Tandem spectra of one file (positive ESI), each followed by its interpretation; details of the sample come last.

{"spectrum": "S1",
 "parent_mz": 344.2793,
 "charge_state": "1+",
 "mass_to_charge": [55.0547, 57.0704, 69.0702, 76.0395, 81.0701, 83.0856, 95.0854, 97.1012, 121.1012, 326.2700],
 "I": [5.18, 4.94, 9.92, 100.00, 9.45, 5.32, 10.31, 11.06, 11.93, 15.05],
 "ann": ["C4H7+", "C4H9+", "C5H9+", "C2H6NO2+", "C6H9+", "C6H11+", "C7H11+", "C7H13+", "C9H13+", "C19H36NO3+"]}
Annotation: Composition C19H38NO4+; not identified further. Likely class: Carboxylic acids and derivatives. RT 406 s.

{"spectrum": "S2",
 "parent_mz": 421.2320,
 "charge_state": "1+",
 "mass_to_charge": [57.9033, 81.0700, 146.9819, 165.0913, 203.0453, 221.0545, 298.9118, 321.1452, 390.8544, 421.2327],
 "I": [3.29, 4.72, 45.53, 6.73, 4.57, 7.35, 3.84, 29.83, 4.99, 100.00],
 "ann": ["", "C6H9+", "C2H5NaO4P+", "C10H13O2+", "C6H13NaO4P+", "C6H15NaO5P+", "", "", "", "C18H39NaO7P+ precursor"]}
Annotation: Ion C18H39NaO7P+, likely [M+Na]+ of C18H39O7P; structure open. Likely class: Organic phosphoric acids and derivatives. RT 394 s.
Possible structures for C18H39O7P [M+Na]+ (probability): 0.17 Tri(butoxyethyl)phosphate, CCCCOCCOP(=O)(OCCOCCCC)OCCOCCCC | 0.83 none of these

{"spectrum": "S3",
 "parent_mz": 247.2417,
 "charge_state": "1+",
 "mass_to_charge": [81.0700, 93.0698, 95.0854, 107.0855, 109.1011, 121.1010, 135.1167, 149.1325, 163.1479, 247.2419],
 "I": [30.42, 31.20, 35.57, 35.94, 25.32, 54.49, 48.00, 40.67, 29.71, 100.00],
 "ann": ["C6H9+", "C7H9+", "C7H11+", "C8H11+", "C8H13+", "C9H13+", "C10H15+", "C11H17+", "C12H19+", "C18H31+ precursor"]}
Annotation: Composition C18H31+; not identified further. RT 416 s.

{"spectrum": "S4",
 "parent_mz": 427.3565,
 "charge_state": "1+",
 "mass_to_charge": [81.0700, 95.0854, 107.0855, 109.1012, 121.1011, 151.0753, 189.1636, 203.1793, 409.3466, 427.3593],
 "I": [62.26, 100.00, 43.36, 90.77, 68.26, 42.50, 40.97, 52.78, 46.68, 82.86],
 "ann": ["C6H9+", "C7H11+", "C8H11+", "C8H13+", "C9H13+", "", "C14H21+", "C15H23+", "C29H45O+", "C29H47O2+ precursor"]}
Annotation: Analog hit: 24(S)-hydroxycholesterol | CC(C)C(O)CCC(C)C1CCC2C3CC=C4CC(O)CCC4(C)C3CCC12C | [M+H-H2O]+ | delta +42.0106 | +C2H2O. Ion formula C29H47O2+. The link is tentative. RT 419 s.

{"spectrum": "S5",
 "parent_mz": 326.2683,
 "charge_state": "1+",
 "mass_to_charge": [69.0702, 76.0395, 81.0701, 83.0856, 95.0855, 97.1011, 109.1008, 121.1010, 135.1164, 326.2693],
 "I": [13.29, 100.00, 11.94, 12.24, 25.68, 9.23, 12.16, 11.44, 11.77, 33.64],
 "ann": ["C5H9+", "C2H6NO2+", "C6H9+", "C6H11+", "C7H11+", "C7H13+", "C8H13+", "C9H13+", "C10H15+", "C19H36NO3+ precursor"]}
Annotation: Composition C19H36NO3+; not identified further. Likely class: Carboxylic acids and derivatives. Possibly an in-source product of S1. RT 405 s.

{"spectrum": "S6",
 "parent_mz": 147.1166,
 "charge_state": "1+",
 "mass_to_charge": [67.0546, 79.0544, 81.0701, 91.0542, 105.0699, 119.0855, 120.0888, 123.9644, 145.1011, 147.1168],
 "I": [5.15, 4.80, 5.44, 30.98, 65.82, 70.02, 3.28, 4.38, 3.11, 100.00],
 "ann": ["C5H7+", "C6H7+", "C6H9+", "C7H7+", "C8H9+", "C9H11+", "", "", "", "C11H15+ precursor"]}
Annotation: Composition C11H15+; not identified further. RT 394 s.

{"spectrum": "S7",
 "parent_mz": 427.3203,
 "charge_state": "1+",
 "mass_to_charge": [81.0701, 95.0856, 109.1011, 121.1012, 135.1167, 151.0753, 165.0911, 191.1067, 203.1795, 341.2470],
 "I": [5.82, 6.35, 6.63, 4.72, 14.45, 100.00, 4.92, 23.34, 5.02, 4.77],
 "ann": ["C6H9+", "C7H11+", "C8H13+", "C9H13+", "C10H15+", "C9H11O2+", "C10H13O2+", "C12H15O2+", "C15H23+", ""]}
Annotation: Level 3: related to the [M+H]+ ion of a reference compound, CC(C)=CCCC(C)=CCCC(C)=CCC=C(C)CCc1cc(O)cc(O)c1O, with +C2H4 (+28.0313 Da). Ion C28H43O3+, neutral C28H42O3. The formula is firmer than the structure. RT 415 s.

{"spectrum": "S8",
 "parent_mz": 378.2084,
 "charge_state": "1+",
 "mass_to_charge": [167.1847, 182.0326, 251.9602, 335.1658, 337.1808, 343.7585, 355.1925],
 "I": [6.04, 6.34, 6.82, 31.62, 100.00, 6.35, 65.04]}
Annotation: Not annotated. RT 420 s.

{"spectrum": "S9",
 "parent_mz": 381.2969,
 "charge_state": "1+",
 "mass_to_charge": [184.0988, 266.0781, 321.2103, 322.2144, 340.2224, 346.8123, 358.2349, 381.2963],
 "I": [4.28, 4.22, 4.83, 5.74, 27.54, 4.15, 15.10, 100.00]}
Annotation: No confident match or formula. RT 417 s.

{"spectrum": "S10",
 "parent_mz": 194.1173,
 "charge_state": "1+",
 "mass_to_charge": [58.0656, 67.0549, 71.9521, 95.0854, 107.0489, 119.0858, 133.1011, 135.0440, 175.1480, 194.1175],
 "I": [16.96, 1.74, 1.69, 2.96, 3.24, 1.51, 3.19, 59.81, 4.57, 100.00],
 "ann": ["C3H8N+", "", "", "C7H11+", "C7H7O+", "", "C10H13+", "C8H7O2+", "", "C11H16NO2+ precursor"]}
Annotation: Composition C11H16NO2+; not identified further. RT 397 s.
Possible structures for C11H16NO2 [M]+ (probability): 0.30 (4-carboxyphenyl)methyl-trimethylazanium, C[N+](C)(C)Cc1ccc(C(=O)O)cc1 | 0.70 none of these

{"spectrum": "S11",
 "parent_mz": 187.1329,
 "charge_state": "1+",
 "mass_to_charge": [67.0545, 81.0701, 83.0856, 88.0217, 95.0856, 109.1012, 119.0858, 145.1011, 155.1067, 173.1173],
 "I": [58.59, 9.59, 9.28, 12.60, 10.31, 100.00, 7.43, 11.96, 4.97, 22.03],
 "ann": ["C5H7+", "C6H9+", "C6H11+", "", "C7H11+", "C8H13+", "C9H11+", "", "C9H15O2+", "C9H17O3+"]}
Annotation: Ion C10H19O3+, likely [M+H]+ of C10H18O3; structure open. RT 400 s.
Possible structures for C10H18O3 [M+H]+ (probability): 0.33 Methyl 9-oxononanoate, COC(=O)CCCCCCCC=O | 0.67 none of these

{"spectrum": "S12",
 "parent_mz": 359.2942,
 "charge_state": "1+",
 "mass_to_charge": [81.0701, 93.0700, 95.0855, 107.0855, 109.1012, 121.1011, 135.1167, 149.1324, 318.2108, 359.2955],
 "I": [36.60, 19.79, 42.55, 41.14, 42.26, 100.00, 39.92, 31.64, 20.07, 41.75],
 "ann": ["C6H9+", "C7H9+", "C7H11+", "C8H11+", "C8H13+", "C9H13+", "C10H15+", "C11H17+", "", "C24H39O2+ precursor"]}
Annotation: Composition C24H39O2+; not identified further. RT 395 s.

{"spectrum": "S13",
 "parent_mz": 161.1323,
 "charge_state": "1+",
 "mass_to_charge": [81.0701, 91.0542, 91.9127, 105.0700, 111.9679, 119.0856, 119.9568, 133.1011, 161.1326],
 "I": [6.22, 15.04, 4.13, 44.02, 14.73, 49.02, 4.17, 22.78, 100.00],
 "ann": ["C6H9+", "C7H7+", "", "C8H9+", "", "C9H11+", "", "C10H13+", "C12H17+ precursor"]}
Annotation: Composition C12H17+; not identified further. RT 413 s.

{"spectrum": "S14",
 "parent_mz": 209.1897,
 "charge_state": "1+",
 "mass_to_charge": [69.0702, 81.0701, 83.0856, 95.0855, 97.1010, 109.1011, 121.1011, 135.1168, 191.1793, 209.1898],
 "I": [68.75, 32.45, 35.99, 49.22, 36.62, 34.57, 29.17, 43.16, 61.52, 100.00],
 "ann": ["C5H9+", "C6H9+", "C6H11+", "C7H11+", "C7H13+", "C8H13+", "C9H13+", "C10H15+", "C14H23+", "C14H25O+ precursor"]}
Annotation: Composition C14H25O+; not identified further. Likely class: Fatty Acyls. RT 418 s.

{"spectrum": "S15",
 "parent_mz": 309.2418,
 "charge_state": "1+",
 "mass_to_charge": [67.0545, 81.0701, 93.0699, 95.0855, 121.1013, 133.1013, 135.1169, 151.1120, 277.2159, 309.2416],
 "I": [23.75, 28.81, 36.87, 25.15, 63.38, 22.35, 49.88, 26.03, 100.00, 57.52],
 "ann": ["C5H7+", "C6H9+", "C7H9+", "C7H11+", "C9H13+", "C10H13+", "C10H15+", "C10H15O+", "C18H29O2+", "C19H33O3+ precursor"]}
Annotation: Composition C19H33O3+; not identified further. Likely class: Fatty Acyls. RT 407 s.

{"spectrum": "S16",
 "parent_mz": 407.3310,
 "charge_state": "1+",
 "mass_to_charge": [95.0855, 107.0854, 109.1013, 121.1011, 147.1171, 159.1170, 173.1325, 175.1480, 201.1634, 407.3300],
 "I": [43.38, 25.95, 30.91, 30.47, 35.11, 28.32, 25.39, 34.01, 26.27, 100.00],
 "ann": ["C7H11+", "C8H11+", "C8H13+", "C9H13+", "C11H15+", "C12H15+", "C13H17+", "C13H19+", "C15H21+", "C29H43O+ precursor"]}
Annotation: Composition C29H43O+; not identified further. Likely class: Prenol lipids. RT 411 s.

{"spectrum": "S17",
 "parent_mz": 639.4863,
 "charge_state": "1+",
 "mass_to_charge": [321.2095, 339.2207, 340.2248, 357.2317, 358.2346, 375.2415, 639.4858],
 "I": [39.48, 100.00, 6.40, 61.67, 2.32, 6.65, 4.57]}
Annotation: No annotation. RT 419 s.

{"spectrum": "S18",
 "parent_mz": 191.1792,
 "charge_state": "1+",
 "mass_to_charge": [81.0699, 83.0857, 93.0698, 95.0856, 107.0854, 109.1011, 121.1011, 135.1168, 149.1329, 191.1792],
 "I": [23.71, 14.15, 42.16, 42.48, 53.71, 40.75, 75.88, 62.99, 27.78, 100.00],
 "ann": ["C6H9+", "C6H11+", "C7H9+", "C7H11+", "C8H11+", "C8H13+", "C9H13+", "C10H15+", "C11H17+", "C14H23+ precursor"]}
Annotation: Composition C14H23+; not identified further. Possibly an in-source product of S14. RT 419 s.

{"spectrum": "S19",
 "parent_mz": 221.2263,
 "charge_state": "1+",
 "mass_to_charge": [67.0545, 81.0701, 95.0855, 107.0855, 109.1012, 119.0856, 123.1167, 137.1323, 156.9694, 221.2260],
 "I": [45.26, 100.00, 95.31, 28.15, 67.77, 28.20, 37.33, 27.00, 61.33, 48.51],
 "ann": ["C5H7+", "C6H9+", "C7H11+", "C8H11+", "C8H13+", "", "C9H15+", "C10H17+", "", "C16H29+ precursor"]}
Annotation: Composition C16H29+; not identified further. RT 395 s.

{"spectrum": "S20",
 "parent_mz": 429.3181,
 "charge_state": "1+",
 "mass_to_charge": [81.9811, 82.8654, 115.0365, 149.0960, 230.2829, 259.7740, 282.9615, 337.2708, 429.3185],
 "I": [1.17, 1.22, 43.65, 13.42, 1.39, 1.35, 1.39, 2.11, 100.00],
 "ann": ["", "", "C3H8NaO3+", "C10H13O+", "", "", "", "C19H38NaO3+", "C22H46NaO6+ precursor"]}
Annotation: Ion C22H46NaO6+, likely [M+Na]+ of C22H46O6; structure open. RT 409 s.

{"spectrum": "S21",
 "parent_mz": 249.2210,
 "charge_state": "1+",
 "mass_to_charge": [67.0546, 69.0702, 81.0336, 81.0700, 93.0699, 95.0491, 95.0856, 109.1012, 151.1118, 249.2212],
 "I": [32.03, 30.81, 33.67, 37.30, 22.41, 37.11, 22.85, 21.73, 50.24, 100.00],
 "ann": ["C5H7+", "C5H9+", "C5H5O+", "C6H9+", "C7H9+", "C6H7O+", "C7H11+", "C8H13+", "C10H15O+", "C17H29O+ precursor"]}
Annotation: Composition C17H29O+; not identified further. RT 395 s.

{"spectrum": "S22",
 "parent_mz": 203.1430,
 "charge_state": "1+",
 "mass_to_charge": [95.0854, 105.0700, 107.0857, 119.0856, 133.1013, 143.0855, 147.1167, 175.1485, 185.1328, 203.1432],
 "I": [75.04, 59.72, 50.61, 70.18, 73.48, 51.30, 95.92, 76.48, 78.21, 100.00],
 "ann": ["C7H11+", "C8H9+", "C8H11+", "C9H11+", "C10H13+", "C11H11+", "C11H15+", "C13H19+", "C14H17+", "C14H19O+ precursor"]}
Annotation: Composition C14H19O+; not identified further. RT 412 s.

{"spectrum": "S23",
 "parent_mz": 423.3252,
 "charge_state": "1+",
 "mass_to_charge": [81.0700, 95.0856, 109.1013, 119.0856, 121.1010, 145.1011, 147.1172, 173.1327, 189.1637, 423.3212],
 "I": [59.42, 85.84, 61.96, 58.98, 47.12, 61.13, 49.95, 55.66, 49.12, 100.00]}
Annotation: Unknown. RT 396 s.

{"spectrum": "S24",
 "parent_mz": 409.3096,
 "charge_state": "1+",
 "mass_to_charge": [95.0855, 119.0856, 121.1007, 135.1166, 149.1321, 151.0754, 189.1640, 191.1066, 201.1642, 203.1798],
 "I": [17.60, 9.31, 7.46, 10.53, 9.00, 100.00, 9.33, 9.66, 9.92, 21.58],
 "ann": ["C7H11+", "C9H11+", "C9H13+", "C10H15+", "C11H17+", "C9H11O2+", "C14H21+", "C12H15O2+", "C15H21+", "C15H23+"]}
Annotation: Composition C28H41O2+; not identified further. Another ion of the same compound would help confirm this. RT 415 s.

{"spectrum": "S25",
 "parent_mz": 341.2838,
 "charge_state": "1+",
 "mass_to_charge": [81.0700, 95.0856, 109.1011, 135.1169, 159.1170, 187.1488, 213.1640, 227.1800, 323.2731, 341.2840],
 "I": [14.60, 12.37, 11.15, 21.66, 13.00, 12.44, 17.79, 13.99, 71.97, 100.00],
 "ann": ["C6H9+", "C7H11+", "C8H13+", "C10H15+", "C12H15+", "C14H19+", "C16H21+", "C17H23+", "C24H35+", "C24H37O+ precursor"]}
Annotation: Composition C24H37O+; not identified further. Likely class: Steroids and steroid derivatives. RT 404 s.
Possible structures (probability): 0.04 CC(CCC=O)C1CCC2C3CCC4CC(O)CCC4(C)C3=CCC12C as [M+H-H2O]+ | 0.03 CC(=O)CCCC1CCC2C3CC=C4CC(O)CCC4(C)C3CCC12C as [M+H-H2O]+ | 0.03 Lithocholic acid, CC(CCC(=O)O)C1CCC2C3CCC4CC(O)CCC4(C)C3CCC12C as [M+H-2H2O]+ | 0.90 none of these

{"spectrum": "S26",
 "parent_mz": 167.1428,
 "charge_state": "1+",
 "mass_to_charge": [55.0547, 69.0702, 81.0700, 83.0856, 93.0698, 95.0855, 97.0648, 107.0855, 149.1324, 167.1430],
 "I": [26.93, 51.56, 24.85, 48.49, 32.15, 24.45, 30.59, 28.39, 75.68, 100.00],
 "ann": ["C4H7+", "C5H9+", "C6H9+", "C6H11+", "C7H9+", "C7H11+", "C6H9O+", "C8H11+", "C11H17+", "C11H19O+ precursor"]}
Annotation: Level 3: related to the [M+H-2H2O]+ ion of 12-Hydroxy lauric acid, O=C(O)CCCCCCCCCCCO, with -CH2 (-14.0157 Da). That gives C11H19O+. RT 417 s.

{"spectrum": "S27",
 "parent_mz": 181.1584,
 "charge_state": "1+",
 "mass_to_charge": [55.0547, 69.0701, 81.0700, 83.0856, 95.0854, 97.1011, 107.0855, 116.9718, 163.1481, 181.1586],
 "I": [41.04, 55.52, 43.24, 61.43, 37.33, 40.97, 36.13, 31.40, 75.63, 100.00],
 "ann": ["C4H7+", "C5H9+", "C6H9+", "C6H11+", "C7H11+", "C7H13+", "C8H11+", "", "C12H19+", "C12H21O+ precursor"]}
Annotation: Composition C12H21O+; not identified further. RT 417 s.

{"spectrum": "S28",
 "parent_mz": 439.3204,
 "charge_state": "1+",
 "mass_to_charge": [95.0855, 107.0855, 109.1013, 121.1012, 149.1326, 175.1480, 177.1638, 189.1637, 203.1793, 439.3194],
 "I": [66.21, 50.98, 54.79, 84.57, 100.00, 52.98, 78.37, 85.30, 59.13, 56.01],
 "ann": ["C7H11+", "C8H11+", "C8H13+", "C9H13+", "C11H17+", "C13H19+", "", "C14H21+", "C15H23+", "C29H43O3+ precursor"]}
Annotation: Level 3: related to the [M+H-H2O]+ ion of a known compound, CC(=CCCC(C)C1CCC2(C)C3=CCC4C(C)(C)C(=O)CCC4(C)C3CCC12C)C(=O)O, with +O -CH2 (+1.9793 Da). Ion formula C29H43O3+. Treat the relationship as a lead only. RT 421 s.

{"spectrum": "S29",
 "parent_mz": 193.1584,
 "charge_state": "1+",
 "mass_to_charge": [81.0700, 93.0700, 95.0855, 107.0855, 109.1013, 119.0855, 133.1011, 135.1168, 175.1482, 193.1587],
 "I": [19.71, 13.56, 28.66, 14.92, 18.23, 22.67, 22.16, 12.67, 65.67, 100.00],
 "ann": ["C6H9+", "C7H9+", "C7H11+", "C8H11+", "C8H13+", "C9H11+", "C10H13+", "C10H15+", "C13H19+", "C13H21O+ precursor"]}
Annotation: Level 3: related to the [M+H-2H2O]+ ion of 12-Hydroxy lauric acid, O=C(O)CCCCCCCCCCCO, with +C (+12.0000 Da). That gives C13H21O+. RT 393 s.

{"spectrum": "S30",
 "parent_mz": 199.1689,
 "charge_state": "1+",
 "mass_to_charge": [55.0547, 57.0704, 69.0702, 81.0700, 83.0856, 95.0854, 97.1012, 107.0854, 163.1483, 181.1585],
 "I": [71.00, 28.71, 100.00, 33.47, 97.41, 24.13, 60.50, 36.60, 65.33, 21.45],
 "ann": ["C4H7+", "C4H9+", "C5H9+", "C6H9+", "C6H11+", "C7H11+", "C7H13+", "C8H11+", "C12H19+", "C12H21O+"]}
Annotation: Composition C12H23O2+; not identified further. RT 417 s.
Possible structures (probability): 0.30 5-Dodecanolide, CCCCCCCC1CCCC(=O)O1 as [M+H]+ | 0.03 3-hydroxylauric acid, CCCCCCCCCC(O)CC(=O)O as [M+H-H2O]+ | 0.67 none of these

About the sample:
Organism: Mus musculus
Acquired on: Q Exactive
Preparation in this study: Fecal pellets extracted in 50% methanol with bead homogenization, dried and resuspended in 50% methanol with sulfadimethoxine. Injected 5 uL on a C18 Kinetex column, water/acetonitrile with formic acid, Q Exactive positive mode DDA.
Material: feces
Treatment: vehicle (borate-buffered saline)
Setting: normal light:dark cycle
Time: day -1
Social defeat: SHC
Latitude and longitude as deposited: 40.10 N, 107.25 W
Strain: C57BL/6N
Method: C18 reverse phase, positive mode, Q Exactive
Dataset: ONR Primary - Stool
Keywords: GNPS, stool, sleep, metabolomics
